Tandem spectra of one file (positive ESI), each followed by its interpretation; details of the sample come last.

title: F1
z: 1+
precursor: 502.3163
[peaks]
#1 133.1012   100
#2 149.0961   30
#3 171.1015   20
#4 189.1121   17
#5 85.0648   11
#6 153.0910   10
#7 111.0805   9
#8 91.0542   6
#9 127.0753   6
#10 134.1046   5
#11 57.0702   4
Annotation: [M+NH4]+ of C29H40O6; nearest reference c1cc(C2OC(CCC)C3OC(c4ccc(CCC)cc4)OC(C(O)CO)C3O2)ccc1CCC, or a close isomer. Retention 454 s.
Fragment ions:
85.0648 C5H9O+
91.0542 C7H7+
133.1012 C10H13+
149.0961 C10H13O+
153.0910 C9H13O2+
171.1015 C9H15O3+
189.1121 C9H17O4+

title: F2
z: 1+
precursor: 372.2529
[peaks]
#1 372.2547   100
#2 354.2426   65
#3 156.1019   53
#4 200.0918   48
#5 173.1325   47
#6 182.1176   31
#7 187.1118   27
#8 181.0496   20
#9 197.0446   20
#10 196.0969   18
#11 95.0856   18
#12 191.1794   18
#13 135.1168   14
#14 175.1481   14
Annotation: Likely formula C23H33NO3 ([M+H]+, ion C23H34NO3+). Retention 459 s.
Fragment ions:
95.0856 C7H11+
135.1168 C10H15+
156.1019 C8H14NO2+
173.1325 C13H17+ (loss of C10H17NO3)
175.1481 C13H19+ (loss of C10H15NO3)
182.1176 C10H16NO2+ (loss of C13H18O)
187.1118 C13H15O+ (loss of C10H19NO2)
191.1794 C14H23+ (loss of C9H11NO3)
196.0969 C10H14NO3+ (loss of C13H20)
354.2426 C23H32NO2+ (loss of H2O)
372.2547 C23H34NO3+ precursor

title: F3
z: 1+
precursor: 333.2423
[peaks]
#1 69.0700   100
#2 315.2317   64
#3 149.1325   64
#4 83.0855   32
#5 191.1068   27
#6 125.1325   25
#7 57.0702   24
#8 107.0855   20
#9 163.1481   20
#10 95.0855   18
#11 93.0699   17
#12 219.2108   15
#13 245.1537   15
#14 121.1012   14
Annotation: Likely formula C21H32O3 ([M+H]+, ion C21H33O3+). Retention 453 s.
Fragment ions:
57.0702 C4H9+
69.0700 C5H9+
83.0855 C6H11+
93.0699 C7H9+
95.0855 C7H11+
107.0855 C8H11+
125.1325 C9H17+
149.1325 C11H17+ (loss of C10H16O3)
163.1481 C12H19+ (loss of C9H14O3)
191.1068 C12H15O2+ (loss of C9H18O)
219.2108 C16H27+ (loss of C5H6O3)
245.1537 C16H21O2+ (loss of C5H12O)
315.2317 C21H31O2+ (loss of H2O)
Candidates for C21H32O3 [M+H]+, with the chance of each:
0.33 Demethylincisterol A3, CC(C)C(C)C=CC(C)C1CCC2C3=CC(=O)OC3(O)CCC21C
0.12 Camphosterol A, CC(C=CC(C)C1CCC2C3=CC(=O)OC3CCC21C)C(C)CO
0.05 Fusariumin C, CCC(C)C(C)C=CC(C)C1CCC2=C(C(=O)O)C(=O)CCC21C
0.05 Fusosteride A, CC(C)C(C)C=CC(C)C1CCC2=C(CC(=O)O)C(=O)CCC21C
0.45 none of these

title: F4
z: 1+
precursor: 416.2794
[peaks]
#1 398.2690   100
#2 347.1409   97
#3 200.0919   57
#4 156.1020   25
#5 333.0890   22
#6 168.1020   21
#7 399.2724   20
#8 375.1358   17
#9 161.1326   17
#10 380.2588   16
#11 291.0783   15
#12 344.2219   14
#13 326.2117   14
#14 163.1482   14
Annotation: Likely formula C25H37NO4 ([M+H]+, ion C25H38NO4+). Retention 468 s.
Fragment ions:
156.1020 C8H14NO2+
161.1326 C12H17+
163.1482 C12H19+
168.1020 C9H14NO2+
200.0919 C9H14NO4+
326.2117 C21H28NO2+ (loss of C4H10O2)
344.2219 C21H30NO3+ (loss of C4H8O)
380.2588 C25H34NO2+ (loss of 2 H2O)
398.2690 C25H36NO3+ (loss of H2O)
Candidates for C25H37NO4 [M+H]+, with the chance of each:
0.26 CC1CC(C)C2C(C=CC(C3(C)OC3C)C2C(=O)C2=C(O)C(C(C)C)N(C)C2=O)C1
0.74 none of these

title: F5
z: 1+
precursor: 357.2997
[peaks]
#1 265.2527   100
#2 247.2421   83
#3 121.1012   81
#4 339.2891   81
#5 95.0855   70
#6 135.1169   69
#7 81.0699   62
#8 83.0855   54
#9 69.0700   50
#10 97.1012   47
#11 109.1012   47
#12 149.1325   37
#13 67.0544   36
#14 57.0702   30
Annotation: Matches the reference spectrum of MG 18:1: C21H40O4, ion [M+H]+. The chain is known only by its carbons and double bonds. Retention 478 s.
Fragment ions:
57.0702 C4H9+
67.0544 C5H7+
69.0700 C5H9+
81.0699 C6H9+
83.0855 C6H11+
95.0855 C7H11+
97.1012 C7H13+
109.1012 C8H13+
135.1169 C10H15+
149.1325 C11H17+
247.2421 C18H31+ (loss of C3H10O4)
265.2527 C18H33O+ (loss of C3H8O3)
339.2891 C21H39O3+ (loss of H2O)

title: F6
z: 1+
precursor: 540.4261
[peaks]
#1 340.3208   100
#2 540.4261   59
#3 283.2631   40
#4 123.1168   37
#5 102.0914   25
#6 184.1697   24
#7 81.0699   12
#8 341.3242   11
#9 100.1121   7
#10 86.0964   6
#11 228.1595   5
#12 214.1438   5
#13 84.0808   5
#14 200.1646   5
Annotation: Likely formula C31H57NO6 ([M+H]+, ion C31H58NO6+). Retention 452 s.
Fragment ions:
81.0699 C6H9+
84.0808 C5H10N+
86.0964 C5H12N+
100.1121 C6H14N+
102.0914 C5H12NO+
123.1168 C9H15+
184.1697 C11H22NO+
200.1646 C11H22NO2+
214.1438 C11H20NO3+
228.1595 C12H22NO3+
283.2631 C18H35O2+
340.3208 C21H42NO2+
540.4261 C31H58NO6+ precursor
Candidates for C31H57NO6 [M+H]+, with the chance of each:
0.23 CCCCCCCCCCCCCCCC(=O)OCCN1C(C)(C)CC(OC(=O)CCC(=O)O)CC1(C)C (in silico)
0.77 none of these

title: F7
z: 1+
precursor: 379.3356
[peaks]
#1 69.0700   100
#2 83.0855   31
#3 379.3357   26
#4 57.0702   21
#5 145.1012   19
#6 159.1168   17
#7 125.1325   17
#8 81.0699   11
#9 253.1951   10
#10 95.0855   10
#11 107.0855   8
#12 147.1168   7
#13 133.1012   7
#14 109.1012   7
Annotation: Ion formula C28H43+; adduct and structure open. Retention 480 s.
Fragment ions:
57.0702 C4H9+
69.0700 C5H9+
81.0699 C6H9+
83.0855 C6H11+
95.0855 C7H11+
107.0855 C8H11+
109.1012 C8H13+
125.1325 C9H17+
133.1012 C10H13+
145.1012 C11H13+
147.1168 C11H15+
159.1168 C12H15+
253.1951 C19H25+ (loss of C9H18)
379.3357 C28H43+ precursor
Candidates, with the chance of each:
0.26 Ergosterol, CC(C)C(C)C=CC(C)C1CCC2C3=CC=C4CC(O)CCC4(C)C3CCC21C as [M+H-H2O]+
0.08 CC(C)C(C)C=CC(C)C1CCC2C3C(O)C=C4CC(O)CCC4(C)C3CCC12C as [M+H-2H2O]+
0.04 CC1=C(C=CC2=CCCC3(C)C2CCC3C(C)C=CC(C)C(C)C)CC(O)CC1 as [M+H-H2O]+
0.03 ergosta-7,22-diene-3beta,6beta-diol, CC(C)C(C)C=CC(C)C1CCC2C3=CC(O)C4CC(O)CCC4(C)C3CCC21C as [M+H-2H2O]+
0.59 none of these

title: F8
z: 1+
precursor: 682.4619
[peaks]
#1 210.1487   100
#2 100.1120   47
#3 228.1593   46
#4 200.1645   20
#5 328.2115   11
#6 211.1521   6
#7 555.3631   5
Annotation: [M+H]+, C36H63N3O9, O=C1OC(C(C)C)C(=O)N(C)C(C(C)CC)C(=O)OC(C(C)C)C(=O)N(C)C(C(C)CC)C(=O)OC(C(C)C)C(=O)N(C)C1C(C)CC, Enniatin A [level 2] Stereochemistry is not determined. Retention 477 s.
Fragment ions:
100.1120 C6H14N+
200.1645 C11H22NO2+
210.1487 C12H20NO2+
228.1593 C12H22NO3+
328.2115 C17H30NO5+
555.3631 C29H51N2O8+ (loss of C7H13NO)

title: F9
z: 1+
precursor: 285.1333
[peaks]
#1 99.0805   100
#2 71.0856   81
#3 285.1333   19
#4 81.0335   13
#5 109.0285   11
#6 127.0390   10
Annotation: Best ion formula, uncertain: C14H21O6+. Retention 460 s.
Fragment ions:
71.0856 C5H11+
81.0335 C5H5O+
99.0805 C6H11O+ (loss of C8H10O5)
109.0285 C6H5O2+ (loss of C8H16O4)
127.0390 C6H7O3+ (loss of C8H14O3)
285.1333 C14H21O6+ precursor

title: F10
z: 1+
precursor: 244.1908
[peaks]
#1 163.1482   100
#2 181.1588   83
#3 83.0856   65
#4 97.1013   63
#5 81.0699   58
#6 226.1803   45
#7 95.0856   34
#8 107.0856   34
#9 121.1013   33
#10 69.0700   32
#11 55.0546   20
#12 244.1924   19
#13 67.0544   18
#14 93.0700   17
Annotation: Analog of Brassylic acid (O=C(O)CCCCCCCCCCCC(=O)O); mass difference -0.9840, +HN -O. (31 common, 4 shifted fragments) Likely C13H25NO3, observed as [M+H]+. Likely change: O replaced by NH (such as acid to amide). The formula is firmer than the structure. Retention 473 s.
Fragment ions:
55.0546 C4H7+ (loss of C9H19NO3)
67.0544 C5H7+ (loss of C8H19NO3)
69.0700 C5H9+ (loss of C8H17NO3)
81.0699 C6H9+ (loss of C7H17NO3)
83.0856 C6H11+ (loss of C7H15NO3)
93.0700 C7H9+ (loss of C6H17NO3)
95.0856 C7H11+ (loss of C6H15NO3)
97.1013 C7H13+ (loss of C6H13NO3)
107.0856 C8H11+ (loss of C5H15NO3)
163.1482 C12H19+ (loss of CH7NO3)
181.1588 C12H21O+ (loss of CH5NO2)
226.1803 C13H24NO2+ (loss of H2O)
244.1924 C13H26NO3+ precursor

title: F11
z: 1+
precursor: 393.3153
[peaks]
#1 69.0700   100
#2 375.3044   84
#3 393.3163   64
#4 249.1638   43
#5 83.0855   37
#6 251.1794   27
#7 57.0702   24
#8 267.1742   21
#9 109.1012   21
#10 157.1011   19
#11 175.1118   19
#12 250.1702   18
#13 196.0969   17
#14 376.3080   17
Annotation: Ion formula C28H41O+; adduct and structure open. Retention 453 s.
Fragment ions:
57.0702 C4H9+
69.0700 C5H9+
83.0855 C6H11+
109.1012 C8H13+
157.1011 C12H13+
175.1118 C12H15O+
249.1638 C19H21+ (loss of C9H20O)
251.1794 C19H23+ (loss of C9H18O)
267.1742 C19H23O+ (loss of C9H18)
375.3044 C28H39+ (loss of H2O)
393.3163 C28H41O+ precursor

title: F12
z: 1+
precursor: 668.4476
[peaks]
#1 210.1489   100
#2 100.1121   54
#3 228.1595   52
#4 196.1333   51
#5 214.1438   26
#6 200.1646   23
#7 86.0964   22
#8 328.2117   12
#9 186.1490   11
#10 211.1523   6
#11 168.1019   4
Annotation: Ion formula C35H62N3O9+; adduct and structure open. Retention 463 s.
Fragment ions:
86.0964 C5H12N+
100.1121 C6H14N+
168.1019 C9H14NO2+
186.1490 C10H20NO2+
196.1333 C11H18NO2+
200.1646 C11H22NO2+
210.1489 C12H20NO2+
214.1438 C11H20NO3+
228.1595 C12H22NO3+
328.2117 C17H30NO5+

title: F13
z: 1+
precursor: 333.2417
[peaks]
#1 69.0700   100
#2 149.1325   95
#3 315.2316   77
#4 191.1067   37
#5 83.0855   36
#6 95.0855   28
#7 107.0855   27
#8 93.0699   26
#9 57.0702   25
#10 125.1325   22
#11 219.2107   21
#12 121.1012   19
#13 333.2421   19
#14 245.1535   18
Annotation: Likely formula C21H32O3 ([M+H]+, ion C21H33O3+). Retention 476 s.
Fragment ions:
57.0702 C4H9+
69.0700 C5H9+
83.0855 C6H11+
93.0699 C7H9+
95.0855 C7H11+
107.0855 C8H11+
125.1325 C9H17+
149.1325 C11H17+ (loss of C10H16O3)
191.1067 C12H15O2+ (loss of C9H18O)
219.2107 C16H27+ (loss of C5H6O3)
245.1535 C16H21O2+ (loss of C5H12O)
315.2316 C21H31O2+ (loss of H2O)
333.2421 C21H33O3+ precursor
Candidates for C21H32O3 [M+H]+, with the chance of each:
0.33 Demethylincisterol A3, CC(C)C(C)C=CC(C)C1CCC2C3=CC(=O)OC3(O)CCC21C
0.12 Camphosterol A, CC(C=CC(C)C1CCC2C3=CC(=O)OC3CCC21C)C(C)CO
0.05 Fusariumin C, CCC(C)C(C)C=CC(C)C1CCC2=C(C(=O)O)C(=O)CCC21C
0.05 Fusosteride A, CC(C)C(C)C=CC(C)C1CCC2=C(CC(=O)O)C(=O)CCC21C
0.45 none of these

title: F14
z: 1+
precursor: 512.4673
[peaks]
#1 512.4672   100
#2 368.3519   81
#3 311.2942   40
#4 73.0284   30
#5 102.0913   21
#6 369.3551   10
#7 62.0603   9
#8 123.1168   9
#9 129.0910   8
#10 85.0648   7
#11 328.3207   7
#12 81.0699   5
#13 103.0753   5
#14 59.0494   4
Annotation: Ion formula C31H62NO4+; adduct and structure open. Retention 476 s.
Fragment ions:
59.0494 C3H7O+
62.0603 C2H8NO+
73.0284 C3H5O2+
81.0699 C6H9+
85.0648 C5H9O+
102.0913 C5H12NO+
103.0753 C5H11O2+
123.1168 C9H15+
129.0910 C7H13O2+
311.2942 C20H39O2+
328.3207 C20H42NO2+ (loss of C11H20O2)
368.3519 C23H46NO2+ (loss of C8H16O2)
512.4672 C31H62NO4+ precursor

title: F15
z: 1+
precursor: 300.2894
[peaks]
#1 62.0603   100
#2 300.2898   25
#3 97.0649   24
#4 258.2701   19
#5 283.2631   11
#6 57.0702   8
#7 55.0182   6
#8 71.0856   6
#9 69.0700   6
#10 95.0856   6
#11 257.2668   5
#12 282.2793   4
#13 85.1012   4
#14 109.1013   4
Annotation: NAE 16:0, C18H37NO2, [M+H]+; N-acylethanolamine by its class-specific fragments. Retention 463 s.
Fragment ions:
55.0182 C3H3O+
57.0702 C4H9+
62.0603 C2H8NO+
69.0700 C5H9+
71.0856 C5H11+
85.1012 C6H13+
95.0856 C7H11+
97.0649 C6H9O+
109.1013 C8H13+ (loss of C10H25NO2)
282.2793 C18H36NO+ (loss of H2O)
283.2631 C18H35O2+ (loss of NH3)
300.2898 C18H38NO2+ precursor

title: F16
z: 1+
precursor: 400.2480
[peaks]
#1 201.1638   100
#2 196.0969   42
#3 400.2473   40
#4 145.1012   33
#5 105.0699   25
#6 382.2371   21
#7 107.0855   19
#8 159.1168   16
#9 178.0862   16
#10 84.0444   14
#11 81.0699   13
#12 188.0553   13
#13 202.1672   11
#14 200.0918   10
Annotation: Neutral formula C24H33NO4 ([M+H]+); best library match Altersetin, SMILES CC=CC=CC1C=CC2CC(C)CCC2C1(C)C(O)=C1C(=O)C(C(C)O)N=C1O. Could also be CC=CC=CC1C=CC2CC(C)CCC2C1(C)C(=O)c1c(O)[nH]c(C(C)O)c1O. Retention 455 s.
Fragment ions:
81.0699 C6H9+
84.0444 C4H6NO+
105.0699 C8H9+
107.0855 C8H11+
145.1012 C11H13+
159.1168 C12H15+
178.0862 C10H12NO2+
196.0969 C10H14NO3+
201.1638 C15H21+ (loss of C9H13NO4)
382.2371 C24H32NO3+ (loss of H2O)
400.2473 C24H34NO4+ precursor

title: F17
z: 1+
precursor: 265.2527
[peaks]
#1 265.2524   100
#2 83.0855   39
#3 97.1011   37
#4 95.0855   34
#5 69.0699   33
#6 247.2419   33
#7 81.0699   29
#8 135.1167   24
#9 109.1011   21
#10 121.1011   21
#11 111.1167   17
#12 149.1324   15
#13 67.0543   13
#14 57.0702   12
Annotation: Ion formula C18H33O+; adduct and structure open. Retention 476 s.
Fragment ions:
57.0702 C4H9+
67.0543 C5H7+ (loss of C13H26O)
69.0699 C5H9+ (loss of C13H24O)
81.0699 C6H9+ (loss of C12H24O)
83.0855 C6H11+ (loss of C12H22O)
95.0855 C7H11+ (loss of C11H22O)
97.1011 C7H13+ (loss of C11H20O)
109.1011 C8H13+ (loss of C10H20O)
111.1167 C8H15+ (loss of C10H18O)
135.1167 C10H15+ (loss of C8H18O)
149.1324 C11H17+ (loss of C7H16O)
247.2419 C18H31+ (loss of H2O)
265.2524 C18H33O+ precursor

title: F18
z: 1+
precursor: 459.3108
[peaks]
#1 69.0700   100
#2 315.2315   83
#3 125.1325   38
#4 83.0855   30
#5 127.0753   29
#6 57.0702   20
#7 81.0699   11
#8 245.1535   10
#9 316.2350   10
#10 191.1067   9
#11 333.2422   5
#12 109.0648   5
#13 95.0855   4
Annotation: Ion formula C28H43O5+; adduct and structure open. Retention 450 s.
Fragment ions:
57.0702 C4H9+
69.0700 C5H9+
81.0699 C6H9+
83.0855 C6H11+
95.0855 C7H11+
109.0648 C7H9O+
125.1325 C9H17+
127.0753 C7H11O2+
191.1067 C12H15O2+
245.1535 C16H21O2+
315.2315 C21H31O2+ (loss of C7H12O3)
333.2422 C21H33O3+ (loss of C7H10O2)

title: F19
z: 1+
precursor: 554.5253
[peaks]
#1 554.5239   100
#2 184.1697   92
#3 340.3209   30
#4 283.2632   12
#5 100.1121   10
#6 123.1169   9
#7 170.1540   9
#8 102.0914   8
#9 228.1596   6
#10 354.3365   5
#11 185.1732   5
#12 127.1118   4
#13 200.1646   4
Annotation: Best ion formula, uncertain: C33H68N3O3+. Another ion of the same compound would help confirm this. Retention 474 s.
Fragment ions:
100.1121 C6H14N+
102.0914 C5H12NO+
123.1169 C9H15+
127.1118 C8H15O+
170.1540 C10H20NO+
184.1697 C11H22NO+
200.1646 C11H22NO2+
228.1596 C12H22NO3+
283.2632 C18H35O2+
340.3209 C21H42NO2+
354.3365 C22H44NO2+
554.5239 C33H68N3O3+ precursor

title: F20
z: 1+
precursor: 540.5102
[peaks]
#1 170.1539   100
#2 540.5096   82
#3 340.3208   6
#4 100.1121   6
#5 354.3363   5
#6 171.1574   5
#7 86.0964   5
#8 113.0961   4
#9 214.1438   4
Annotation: Best ion formula, uncertain: C32H66N3O3+. Retention 456 s.
Fragment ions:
86.0964 C5H12N+
100.1121 C6H14N+
113.0961 C7H13O+
170.1539 C10H20NO+
214.1438 C11H20NO3+
340.3208 C21H42NO2+
354.3363 C22H44NO2+ (loss of C10H22N2O)
540.5096 C32H66N3O3+ precursor

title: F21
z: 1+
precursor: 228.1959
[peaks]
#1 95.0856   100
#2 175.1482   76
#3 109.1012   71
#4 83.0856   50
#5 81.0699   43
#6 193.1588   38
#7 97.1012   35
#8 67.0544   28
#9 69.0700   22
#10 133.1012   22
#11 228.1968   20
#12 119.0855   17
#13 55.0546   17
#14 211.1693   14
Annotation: Ion formula C13H26NO2+; adduct and structure open. Likely class: Fatty Acyls. Retention 461 s.
Fragment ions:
55.0546 C4H7+ (loss of C9H19NO2)
67.0544 C5H7+ (loss of C8H19NO2)
69.0700 C5H9+ (loss of C8H17NO2)
81.0699 C6H9+ (loss of C7H17NO2)
83.0856 C6H11+ (loss of C7H15NO2)
95.0856 C7H11+ (loss of C6H15NO2)
97.1012 C7H13+ (loss of C6H13NO2)
109.1012 C8H13+ (loss of C5H13NO2)
119.0855 C9H11+ (loss of C4H15NO2)
133.1012 C10H13+ (loss of C3H13NO2)
175.1482 C13H19+ (loss of 2 H2O + NH3)
193.1588 C13H21O+ (loss of H2O + NH3)
211.1693 C13H23O2+ (loss of NH3)
228.1968 C13H26NO2+ precursor

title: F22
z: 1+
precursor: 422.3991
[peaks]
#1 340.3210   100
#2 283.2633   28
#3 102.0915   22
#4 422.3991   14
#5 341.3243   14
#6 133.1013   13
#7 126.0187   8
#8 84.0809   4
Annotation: Ion formula C27H52NO2+; adduct and structure open. Retention 470 s.
Fragment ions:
84.0809 C5H10N+
102.0915 C5H12NO+
133.1013 C10H13+
283.2633 C18H35O2+ (loss of C9H17N)
340.3210 C21H42NO2+ (loss of C6H10)
422.3991 C27H52NO2+ precursor

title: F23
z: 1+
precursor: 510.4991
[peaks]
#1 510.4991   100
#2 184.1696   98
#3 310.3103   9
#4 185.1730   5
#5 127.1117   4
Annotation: Likely formula C31H63N3O2 ([M+H]+, ion C31H64N3O2+). Retention 458 s.
Fragment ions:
127.1117 C8H15O+
184.1696 C11H22NO+
310.3103 C20H40NO+
510.4991 C31H64N3O2+ precursor
Candidates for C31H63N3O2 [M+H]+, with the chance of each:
0.20 CCCCCCCCCCCCCCCC(=O)NCCCCNCCCNC(=O)CCCCCCC (in silico)
0.80 none of these

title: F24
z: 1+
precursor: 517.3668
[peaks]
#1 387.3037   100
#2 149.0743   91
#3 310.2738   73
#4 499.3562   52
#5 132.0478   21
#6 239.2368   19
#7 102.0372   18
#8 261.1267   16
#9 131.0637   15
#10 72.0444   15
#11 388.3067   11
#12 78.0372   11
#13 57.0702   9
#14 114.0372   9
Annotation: Likely formula C27H52N2O5S ([M+H]+, ion C27H53N2O5S+). Retention 484 s.
Fragment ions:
57.0702 C4H9+
72.0444 C3H6NO+
78.0372 C2H8NS+
102.0372 C4H8NS+
114.0372 C5H8NS+
131.0637 C5H11N2S+
132.0478 C5H10NOS+
149.0743 C5H13N2OS+
239.2368 C16H31O+
310.2738 C19H36NO2+
387.3037 C21H43N2O2S+ (loss of C6H10O3)
499.3562 C27H51N2O4S+ (loss of H2O)
Candidates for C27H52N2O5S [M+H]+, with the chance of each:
0.14 CCCCCCCCCCCCCCCC(=O)SCCNC(=O)CCNC(=O)C(O)C(C)(C)CO (in silico)
0.03 CC(C)CCCCCCCCCCCCC(=O)SCCNC(=O)CCNC(=O)C(O)C(C)(C)CO (in silico)
0.83 none of these

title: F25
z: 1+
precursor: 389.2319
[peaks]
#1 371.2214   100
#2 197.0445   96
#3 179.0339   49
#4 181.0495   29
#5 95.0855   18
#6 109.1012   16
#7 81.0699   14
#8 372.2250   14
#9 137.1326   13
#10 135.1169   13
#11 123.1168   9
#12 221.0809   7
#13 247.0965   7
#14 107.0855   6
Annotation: Ion formula C23H33O5+; adduct and structure open. Retention 456 s.
Fragment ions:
81.0699 C6H9+
95.0855 C7H11+
107.0855 C8H11+
109.1012 C8H13+
123.1168 C9H15+
135.1169 C10H15+
137.1326 C10H17+
179.0339 C9H7O4+
181.0495 C9H9O4+
197.0445 C9H9O5+ (loss of C14H24)
221.0809 C12H13O4+ (loss of C11H20O)
247.0965 C14H15O4+ (loss of C9H18O)
371.2214 C23H31O4+ (loss of H2O)

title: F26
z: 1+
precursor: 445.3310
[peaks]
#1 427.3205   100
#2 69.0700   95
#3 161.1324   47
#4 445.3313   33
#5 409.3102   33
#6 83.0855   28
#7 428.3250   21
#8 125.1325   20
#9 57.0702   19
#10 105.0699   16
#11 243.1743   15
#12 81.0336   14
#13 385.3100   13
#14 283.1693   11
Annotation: Ion formula C28H45O4+; adduct and structure open. Retention 461 s.
Fragment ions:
57.0702 C4H9+
69.0700 C5H9+
81.0336 C5H5O+
83.0855 C6H11+
105.0699 C8H9+
125.1325 C9H17+
161.1324 C12H17+
243.1743 C17H23O+
385.3100 C26H41O2+ (loss of C2H4O2)
409.3102 C28H41O2+ (loss of 2 H2O)
427.3205 C28H43O3+ (loss of H2O)
445.3313 C28H45O4+ precursor

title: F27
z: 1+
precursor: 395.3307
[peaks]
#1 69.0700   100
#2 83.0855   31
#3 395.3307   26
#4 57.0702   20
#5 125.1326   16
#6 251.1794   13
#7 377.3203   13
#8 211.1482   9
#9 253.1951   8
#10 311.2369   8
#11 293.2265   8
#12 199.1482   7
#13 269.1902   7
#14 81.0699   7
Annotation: Ion formula C28H43O+; adduct and structure open. Retention 463 s.
Fragment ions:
57.0702 C4H9+
69.0700 C5H9+
81.0699 C6H9+
83.0855 C6H11+
125.1326 C9H17+
199.1482 C15H19+ (loss of C13H24O)
211.1482 C16H19+ (loss of C12H24O)
251.1794 C19H23+ (loss of C9H20O)
253.1951 C19H25+ (loss of C9H18O)
269.1902 C19H25O+ (loss of C9H18)
293.2265 C22H29+ (loss of C6H14O)
311.2369 C22H31O+ (loss of C6H12)
377.3203 C28H41+ (loss of H2O)
395.3307 C28H43O+ precursor

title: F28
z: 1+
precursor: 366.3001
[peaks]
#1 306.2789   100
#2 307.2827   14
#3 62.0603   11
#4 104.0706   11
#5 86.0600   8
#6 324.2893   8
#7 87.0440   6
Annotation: Likely formula C22H39NO3 ([M+H]+, ion C22H40NO3+). Likely class: Fatty Acyls. Retention 477 s.
Fragment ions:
62.0603 C2H8NO+
86.0600 C4H8NO+
87.0440 C4H7O2+
104.0706 C4H10NO2+
306.2789 C20H36NO+ (loss of C2H4O2)
324.2893 C20H38NO2+ (loss of C2H2O)
Candidates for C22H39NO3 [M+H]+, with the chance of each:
0.22 CCCCCC=CCC=CCCCCCCCC(=O)NCCOC(C)=O (in silico)
0.78 none of these

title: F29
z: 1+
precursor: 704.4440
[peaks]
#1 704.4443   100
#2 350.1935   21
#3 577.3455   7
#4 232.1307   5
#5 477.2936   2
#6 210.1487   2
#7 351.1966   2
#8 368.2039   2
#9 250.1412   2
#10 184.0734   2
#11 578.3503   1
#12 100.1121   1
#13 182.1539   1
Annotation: [M+Na]+, C36H63N3O9, CCC(C)C1C(=O)OC(C(C)C)C(=O)N(C)C(C(C)CC)C(=O)OC(C(C)C)C(=O)N(C)C(C(C)CC)C(=O)OC(C(C)C)C(=O)N1C, Enniatin A [level 2] No standard was run, so an isomer is possible. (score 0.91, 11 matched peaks). Retention 478 s.
Fragment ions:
100.1121 C6H14N+
182.1539 C11H20NO+
210.1487 C12H20NO2+
232.1307 C12H19NNaO2+
250.1412 C12H21NNaO3+
477.2936 C24H42N2NaO6+
577.3455 C29H50N2NaO8+ (loss of C7H13NO)
704.4443 C36H63N3NaO9+ precursor

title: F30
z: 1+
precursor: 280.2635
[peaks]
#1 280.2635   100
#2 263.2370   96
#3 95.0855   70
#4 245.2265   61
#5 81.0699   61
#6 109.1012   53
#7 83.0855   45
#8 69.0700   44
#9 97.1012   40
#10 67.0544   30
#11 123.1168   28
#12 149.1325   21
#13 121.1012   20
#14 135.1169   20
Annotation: Ion formula C18H34NO+; adduct and structure open. Likely class: Fatty Acyls. Retention 454 s.
Fragment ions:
67.0544 C5H7+
69.0700 C5H9+
81.0699 C6H9+ (loss of C12H25NO)
83.0855 C6H11+ (loss of C12H23NO)
95.0855 C7H11+ (loss of C11H23NO)
97.1012 C7H13+ (loss of C11H21NO)
109.1012 C8H13+ (loss of C10H21NO)
123.1168 C9H15+ (loss of C9H19NO)
135.1169 C10H15+ (loss of C8H19NO)
149.1325 C11H17+ (loss of C7H17NO)
245.2265 C18H29+ (loss of H2O + NH3)
263.2370 C18H31O+ (loss of NH3)
280.2635 C18H34NO+ precursor

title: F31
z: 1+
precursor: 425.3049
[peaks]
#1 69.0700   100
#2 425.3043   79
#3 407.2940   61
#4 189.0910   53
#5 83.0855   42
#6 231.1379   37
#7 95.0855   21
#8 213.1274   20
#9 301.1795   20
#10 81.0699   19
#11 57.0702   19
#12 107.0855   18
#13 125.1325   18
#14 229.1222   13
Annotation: Ion formula C28H41O3+; adduct and structure open. Retention 477 s.
Fragment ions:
57.0702 C4H9+
69.0700 C5H9+
81.0699 C6H9+
83.0855 C6H11+
95.0855 C7H11+
107.0855 C8H11+
125.1325 C9H17+
189.0910 C12H13O2+
213.1274 C15H17O+
229.1222 C15H17O2+ (loss of C13H24O)
231.1379 C15H19O2+ (loss of C13H22O)
301.1795 C19H25O3+ (loss of C9H16)
407.2940 C28H39O2+ (loss of H2O)
425.3043 C28H41O3+ precursor

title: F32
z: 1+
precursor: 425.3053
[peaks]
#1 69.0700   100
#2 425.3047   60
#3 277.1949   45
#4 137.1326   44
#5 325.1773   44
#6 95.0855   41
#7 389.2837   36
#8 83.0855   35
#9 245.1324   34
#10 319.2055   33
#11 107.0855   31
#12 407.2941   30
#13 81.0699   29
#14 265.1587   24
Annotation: Best ion formula, uncertain: C28H41O3+. Retention 456 s.
Fragment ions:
69.0700 C5H9+
81.0699 C6H9+
83.0855 C6H11+
95.0855 C7H11+
107.0855 C8H11+
137.1326 C10H17+
265.1587 C19H21O+ (loss of C9H20O2)
277.1949 C21H25+ (loss of C7H16O3)
389.2837 C28H37O+ (loss of 2 H2O)
407.2941 C28H39O2+ (loss of H2O)
425.3047 C28H41O3+ precursor

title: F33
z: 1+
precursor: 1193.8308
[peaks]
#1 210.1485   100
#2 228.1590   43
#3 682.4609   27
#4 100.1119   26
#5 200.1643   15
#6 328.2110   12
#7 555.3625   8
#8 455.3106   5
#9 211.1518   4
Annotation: No confident match or formula. Retention 482 s.

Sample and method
Instrument: Q Exactive
Study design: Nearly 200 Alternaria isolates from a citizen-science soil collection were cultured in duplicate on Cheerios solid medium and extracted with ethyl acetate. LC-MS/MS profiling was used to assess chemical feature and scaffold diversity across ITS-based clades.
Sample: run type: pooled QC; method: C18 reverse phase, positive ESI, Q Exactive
Study: Chemical and Genetic Fungal Diversity
